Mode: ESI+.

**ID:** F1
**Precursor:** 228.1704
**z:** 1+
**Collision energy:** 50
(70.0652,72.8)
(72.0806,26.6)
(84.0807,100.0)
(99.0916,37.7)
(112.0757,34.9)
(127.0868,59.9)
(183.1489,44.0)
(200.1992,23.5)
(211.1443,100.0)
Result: The ion is C11H22N3O2+. RT 917 s.
Assigned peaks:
  211.1443 C11H19N2O2+ (loss of NH3)
  183.1489 C10H19N2O+ (loss of CH3NO)
  127.0868 C6H11N2O+
  112.0757 C6H10NO+
  99.0916 C5H11N2+
  84.0807 C5H10N+
  72.0806 C4H10N+
  70.0652 C4H8N+

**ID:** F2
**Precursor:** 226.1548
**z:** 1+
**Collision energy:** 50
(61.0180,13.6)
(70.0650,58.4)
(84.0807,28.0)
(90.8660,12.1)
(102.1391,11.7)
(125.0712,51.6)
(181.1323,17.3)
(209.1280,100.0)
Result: C11H20N3O2+; most likely C11H19N3O2 as [M+H]+. No structure assigned. Class: Carboxylic acids and derivatives. RT 917 s.
Assigned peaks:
  209.1280 C11H17N2O2+ (loss of NH3)
  125.0712 C6H9N2O+
  84.0807 C5H10N+
  70.0650 C4H8N+
Possible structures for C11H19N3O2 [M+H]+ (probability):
  NCCCCC1NC(=O)C2CCCN2C1=O, p=30%
  not listed, p=70%

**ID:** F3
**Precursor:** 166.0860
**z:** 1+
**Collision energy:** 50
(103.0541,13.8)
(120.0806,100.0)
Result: Level 2: Phenylalanine | C9H11NO2 | [M+H]+ | NC(Cc1ccccc1)C(=O)O Isomers are not excluded. RT 918 s.
Assigned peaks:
  120.0806 C8H10N+ (loss of CH2O2)
  103.0541 C8H7+ (loss of CH5NO2)

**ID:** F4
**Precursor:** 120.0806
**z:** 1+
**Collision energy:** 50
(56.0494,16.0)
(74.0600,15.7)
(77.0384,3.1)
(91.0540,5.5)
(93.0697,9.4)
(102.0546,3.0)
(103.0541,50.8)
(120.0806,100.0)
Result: The ion is C8H10N+. Possibly formed in the source. RT 918 s.
Assigned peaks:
  120.0806 precursor
  103.0541 C8H7+ (loss of NH3)
  93.0697 C7H9+ (loss of HCN)
  91.0540 C7H7+ (loss of CH3N)
  77.0384 C6H5+ (loss of C2H5N)
  56.0494 C3H6N+ (loss of C5H4)

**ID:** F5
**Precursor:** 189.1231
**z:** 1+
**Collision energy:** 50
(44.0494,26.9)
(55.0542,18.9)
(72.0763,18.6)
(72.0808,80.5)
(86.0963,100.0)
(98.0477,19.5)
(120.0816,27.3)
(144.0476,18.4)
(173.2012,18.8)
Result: C8H17N2O3+; most likely C8H16N2O3 as [M+H]+. No structure assigned. Class: Carboxylic acids and derivatives. RT 918 s.
Assigned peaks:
  86.0963 C5H12N+
  72.0808 C4H10N+
  55.0542 C4H7+
  44.0494 C2H6N+

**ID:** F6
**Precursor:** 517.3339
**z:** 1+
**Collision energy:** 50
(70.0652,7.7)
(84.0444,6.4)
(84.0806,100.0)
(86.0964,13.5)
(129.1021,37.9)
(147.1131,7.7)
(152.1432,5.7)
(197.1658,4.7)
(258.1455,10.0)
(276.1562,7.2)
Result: C23H45N6O7+; most likely C23H44N6O7 as [M+H]+. No structure assigned. Class: Polypeptides. RT 918 s.
Assigned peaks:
  258.1455 C11H20N3O4+
  152.1432 C10H18N+
  147.1131 C6H15N2O2+
  129.1021 C6H13N2O+
  86.0964 C5H12N+
  84.0806 C5H10N+
  84.0444 C4H6NO+
  70.0652 C4H8N+

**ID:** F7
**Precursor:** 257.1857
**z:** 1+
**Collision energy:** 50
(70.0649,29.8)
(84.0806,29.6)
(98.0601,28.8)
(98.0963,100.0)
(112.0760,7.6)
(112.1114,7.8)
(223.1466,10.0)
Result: The ion is C13H25N2O3+. Class: Carboxylic acids and derivatives. RT 918 s.
Assigned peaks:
  112.1114 C7H14N+
  112.0760 C6H10NO+
  98.0963 C6H12N+
  98.0601 C5H8NO+
  84.0806 C5H10N+
  70.0649 C4H8N+

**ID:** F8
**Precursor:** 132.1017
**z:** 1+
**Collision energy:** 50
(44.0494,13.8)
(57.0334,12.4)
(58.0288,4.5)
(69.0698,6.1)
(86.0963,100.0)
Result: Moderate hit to Leucine, CC(C)CC(N)C(=O)O; C6H13NO2 as [M+H]+. The formula is firmer than the structure. The spectrum does not separate it from Norleucine (CCCCC(N)C(=O)O). Compound class: Organic acids and derivatives / Carboxylic acids and derivatives. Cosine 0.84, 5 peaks. RT 919 s.
Assigned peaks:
  86.0963 C5H12N+ (loss of CH2O2)
  69.0698 C5H9+ (loss of CH5NO2)
  44.0494 C2H6N+ (loss of C4H8O2)

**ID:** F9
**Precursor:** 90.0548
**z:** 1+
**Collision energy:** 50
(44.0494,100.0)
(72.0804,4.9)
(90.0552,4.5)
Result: The ion is C3H8NO2+. RT 919 s.
Assigned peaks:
  90.0552 precursor
  44.0494 C2H6N+ (loss of CH2O2)
Possible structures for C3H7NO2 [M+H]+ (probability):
  Alanine, CC(N)C(=O)O, p=5%
  beta-Alanine, NCCC(=O)O, p=5%
  Sarcosine, CNCC(=O)O, p=5%
  Methylglycinate, COC(=O)CN, p=3%
  not listed, p=82%

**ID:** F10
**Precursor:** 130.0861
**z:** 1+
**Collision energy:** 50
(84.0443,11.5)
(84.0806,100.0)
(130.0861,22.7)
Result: The ion is C6H12NO2+. Class: Carboxylic acids and derivatives. RT 919 s.
Assigned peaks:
  130.0861 precursor
  84.0806 C5H10N+ (loss of CH2O2)
  84.0443 C4H6NO+ (loss of C2H6O)

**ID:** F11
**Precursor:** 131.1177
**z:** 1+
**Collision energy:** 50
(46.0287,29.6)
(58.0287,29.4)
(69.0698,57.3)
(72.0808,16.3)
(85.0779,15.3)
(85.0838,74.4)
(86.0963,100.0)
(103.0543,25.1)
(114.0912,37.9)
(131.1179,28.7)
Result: C6H15N2O+; most likely C6H14N2O as [M+H]+. No structure assigned. Class: Carboxylic acids and derivatives. RT 919 s.
Assigned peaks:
  131.1179 precursor
  114.0912 C6H12NO+ (loss of NH3)
  86.0963 C5H12N+ (loss of CH3NO)
  72.0808 C4H10N+ (loss of C2H5NO)
  69.0698 C5H9+ (loss of CH6N2O)
  58.0287 C2H4NO+ (loss of C4H11N)
  46.0287 CH4NO+ (loss of C5H11N)
Possible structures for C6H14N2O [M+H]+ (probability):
  N-(5-aminopentyl)formamide, NCCCCCNC=O, p=45%
  not listed, p=55%

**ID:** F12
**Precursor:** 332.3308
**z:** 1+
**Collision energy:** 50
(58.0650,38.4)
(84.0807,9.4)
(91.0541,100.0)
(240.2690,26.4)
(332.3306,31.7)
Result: The ion is C23H42N+. RT 919 s.
Assigned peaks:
  332.3306 precursor
  240.2690 C16H34N+ (loss of C7H8)
  91.0541 C7H7+
  84.0807 C5H10N+
  58.0650 C3H8N+

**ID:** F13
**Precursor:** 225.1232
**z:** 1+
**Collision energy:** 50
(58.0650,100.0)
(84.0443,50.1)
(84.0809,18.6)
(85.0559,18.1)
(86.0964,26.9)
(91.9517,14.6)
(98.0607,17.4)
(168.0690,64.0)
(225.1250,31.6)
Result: The ion is C11H17N2O3+. RT 919 s.
Assigned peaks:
  225.1250 precursor
  98.0607 C5H8NO+
  86.0964 C5H12N+
  84.0809 C5H10N+
  84.0443 C4H6NO+
  58.0650 C3H8N+

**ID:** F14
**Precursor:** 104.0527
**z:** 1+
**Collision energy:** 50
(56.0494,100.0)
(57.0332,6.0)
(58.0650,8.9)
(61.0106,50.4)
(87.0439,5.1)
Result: The ion is C4H10NS+. Possibly formed in the source. RT 919 s.
Assigned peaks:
  61.0106 C2H5S+ (loss of C2H5N)
  58.0650 C3H8N+ (loss of CH2S)
  56.0494 C3H6N+ (loss of CH4S)

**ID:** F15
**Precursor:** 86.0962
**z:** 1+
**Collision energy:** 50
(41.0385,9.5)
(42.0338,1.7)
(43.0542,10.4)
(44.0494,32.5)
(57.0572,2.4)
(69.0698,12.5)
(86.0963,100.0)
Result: The ion is C5H12N+. Possibly formed in the source. RT 920 s.
Assigned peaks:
  86.0963 precursor
  69.0698 C5H9+ (loss of NH3)
  44.0494 C2H6N+ (loss of C3H6)
  43.0542 C3H7+ (loss of C2H5N)
  42.0338 C2H4N+ (loss of C3H8)
  41.0385 C3H5+ (loss of C2H7N)

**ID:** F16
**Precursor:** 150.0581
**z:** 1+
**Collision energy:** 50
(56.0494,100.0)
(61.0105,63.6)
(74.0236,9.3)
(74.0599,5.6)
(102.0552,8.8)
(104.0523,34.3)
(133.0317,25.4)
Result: Methionine, C5H11NO2S, [M+H]+, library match (level 2). SMILES CSCCC(N)C(=O)O. (Organic acids and derivatives / Carboxylic acids and derivatives). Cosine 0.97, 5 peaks. RT 920 s.
Assigned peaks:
  133.0317 C5H9O2S+ (loss of NH3)
  104.0523 C4H10NS+ (loss of CH2O2)
  102.0552 C4H8NO2+ (loss of CH4S)
  61.0105 C2H5S+ (loss of C3H7NO2)
  56.0494 C3H6N+ (loss of C2H6O2S)

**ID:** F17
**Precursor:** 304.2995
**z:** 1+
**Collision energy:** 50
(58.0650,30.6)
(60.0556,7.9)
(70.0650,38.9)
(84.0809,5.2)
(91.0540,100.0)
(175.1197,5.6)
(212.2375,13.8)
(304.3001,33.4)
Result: The ion is C21H38N+. Class: Benzene and substituted derivatives. RT 920 s.
Assigned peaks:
  304.3001 precursor
  212.2375 C14H30N+ (loss of C7H8)
  91.0540 C7H7+
  84.0809 C5H10N+
  70.0650 C4H8N+
  58.0650 C3H8N+

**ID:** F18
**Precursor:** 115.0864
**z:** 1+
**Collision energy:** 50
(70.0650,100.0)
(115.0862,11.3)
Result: The ion is C5H11N2O+. Class: Carboxylic acids and derivatives. Possibly formed in the source. RT 920 s.
Assigned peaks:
  115.0862 precursor
  70.0650 C4H8N+ (loss of CH3NO)

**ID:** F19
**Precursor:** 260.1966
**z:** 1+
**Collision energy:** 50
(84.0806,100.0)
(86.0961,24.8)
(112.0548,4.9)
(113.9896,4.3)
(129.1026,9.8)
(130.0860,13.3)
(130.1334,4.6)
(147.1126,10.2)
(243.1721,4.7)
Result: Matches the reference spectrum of H-Lys-Leu-OH. Formula C12H25N3O3, ion [M+H]+, structure C(CC(C)C)(NC(=O)C(N)CCCCN)C(=O)O. Ambiguous: Lysyl-Isoleucine (CCC(C)C(NC(=O)C(N)CCCCN)C(=O)O) fits too. Class: Organic acids and derivatives / Carboxylic acids and derivatives. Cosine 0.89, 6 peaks. RT 920 s.
Assigned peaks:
  147.1126 C6H15N2O2+
  130.0860 C6H12NO2+
  129.1026 C6H13N2O+
  86.0961 C5H12N+
  84.0806 C5H10N+

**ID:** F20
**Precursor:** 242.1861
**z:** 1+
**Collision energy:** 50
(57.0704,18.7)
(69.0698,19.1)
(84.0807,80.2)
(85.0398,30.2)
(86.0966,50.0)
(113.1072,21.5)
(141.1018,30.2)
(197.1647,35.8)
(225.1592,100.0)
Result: C12H24N3O2+; most likely C12H23N3O2 as [M+H]+. No structure assigned. RT 920 s.
Assigned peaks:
  225.1592 C12H21N2O2+ (loss of NH3)
  197.1647 C11H21N2O+ (loss of CH3NO)
  141.1018 C7H13N2O+
  113.1072 C6H13N2+
  86.0966 C5H12N+
  85.0398 C3H5N2O+
  84.0807 C5H10N+
  69.0698 C5H9+
  57.0704 C4H9+
Possible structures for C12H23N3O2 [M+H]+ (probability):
  3-(4-aminobutyl)-6-(2-methylpropyl)piperazine-2,5-dione, CC(C)CC1NC(=O)C(CCCCN)NC1=O, p=34%
  3-(4-aminobutyl)-6-[(2S)-butan-2-yl]piperazine-2,5-dione, CCC(C)C1NC(=O)C(CCCCN)NC1=O (in silico), p=12%
  not listed, p=54%

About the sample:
Species: Escherichia coli
Mass spectrometer: Thermo Orbitrap Exploris 240
Time: 2 h
Material: culture supernatant
Strain: clinical isolate
Dose: 4x MIC
Study: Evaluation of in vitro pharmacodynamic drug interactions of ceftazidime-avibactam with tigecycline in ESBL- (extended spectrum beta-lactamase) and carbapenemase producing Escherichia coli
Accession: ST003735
